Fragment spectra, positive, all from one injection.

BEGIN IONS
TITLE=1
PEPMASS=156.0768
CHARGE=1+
74.0967 36
83.0605 32
93.0448 23
95.0604 65 C5H7N2+ loss of CH3NO2
110.0714 999 C5H8N3+ histidine immonium
111.0747 60
156.0768 201 C6H10N3O2+ precursor
END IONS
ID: histidine, NC(Cc1c[nH]cn1)C(=O)O; C6H9N3O2, [M+H]+. No standard was run. (p = 0.91). tR 0.2 min.
Structure candidates for C6H9N3O2 [M+H]+, most likely first: histidine, NC(Cc1c[nH]cn1)C(=O)O, p=0.91; other, p=0.09

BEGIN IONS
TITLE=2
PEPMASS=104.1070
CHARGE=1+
58.0656 135 C3H8N+ dimethyliminium
60.0448 8 C2H6NO+ loss of C3H8
60.0812 154 C3H10N+ protonated trimethylamine
61.0845 5
86.0601 8
87.0441 8
104.1070 999 C5H14NO+ precursor
END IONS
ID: Choline, C[N+](C)(C)CCO; C5H14NO, [M]+. No standard was run. (p = 0.97). tR 0.2 min.
Structure candidates for C5H14NO [M]+, most likely first: Choline, C[N+](C)(C)CCO, p=0.97; other, p=0.03

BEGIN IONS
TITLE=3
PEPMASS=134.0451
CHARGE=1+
60.0448 63
61.0111 32
70.0654 37
74.0239 999 C2H4NO2+ loss of C2H4O2
74.0603 27
75.0272 24
87.0264 53
88.0394 696 C3H6NO2+ loss of CH2O2
88.0757 150
89.0427 27
92.0706 34
116.0344 82 C4H6NO3+ loss of H2O
116.0707 57
134.0450 58 C4H8NO4+ precursor
END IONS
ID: [M+H]+ of Aspartic acid (C4H7NO4); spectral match. NC(CC(=O)O)C(=O)O. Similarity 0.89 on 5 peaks. tR 0.3 min.

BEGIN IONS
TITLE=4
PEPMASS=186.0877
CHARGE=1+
70.0654 94 C4H8N+ loss of C3H4N2O3
84.0445 35
87.0553 27
99.0553 155 C4H7N2O+ loss of C3H5NO2
114.0551 26
114.0664 57 C4H8N3O+ loss of C3H4O2
115.0504 999 C4H7N2O2+ loss of C3H5NO
116.0707 322 C5H10NO2+ loss of C2H2N2O
126.0664 39
127.0505 24
128.0708 37
140.0821 65 C6H10N3O+ loss of CH2O2
142.0501 35
142.0865 30
144.0770 386 C5H10N3O2+ loss of C2H2O
158.0924 32
165.0067 39
168.0768 53 C7H10N3O2+ loss of H2O
170.0561 99 C6H8N3O3+ loss of CH4
186.0876 510 C7H12N3O3+ precursor
END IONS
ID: Tentative composition C7H12N3O3+. (p = 0.56). tR 0.3 min.

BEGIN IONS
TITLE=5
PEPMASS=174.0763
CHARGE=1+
55.0547 40 C4H7+ loss of C3H5NO4
60.0561 93
70.0654 173 C4H8N+ loss of C3H4O4
72.0810 329 C4H10N+ loss of C3H2O4
82.0652 154 C5H8N+ loss of C2H4O4
84.0445 115 C4H6NO+ loss of C3H6O3
84.0809 84 C5H10N+ loss of C2H2O4
86.0601 88 C4H8NO+ loss of C3H4O3
104.0707 54 C4H10NO2+ loss of C3H2O2
112.0758 56 C6H10NO+ loss of CH2O3
113.0710 37
114.0551 84 C5H8NO2+ loss of C2H4O2
116.0708 135 C5H10NO2+ loss of C2H2O2
128.0708 999 C6H10NO2+ loss of CH2O2
128.1072 130
129.0741 75
130.0865 229 C6H12NO2+ loss of CO2
132.0658 48 C5H10NO3+ loss of C2H2O
156.0656 104 C7H10NO3+ loss of H2O
158.0813 65
159.0765 50
174.0763 122 C7H12NO4+ precursor
END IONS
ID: C7H12NO4+; most likely C7H11NO4 as [M+H]+. No structure assigned. Class: Carboxylic acids and derivatives. (p = 0.93). tR 0.3 min.

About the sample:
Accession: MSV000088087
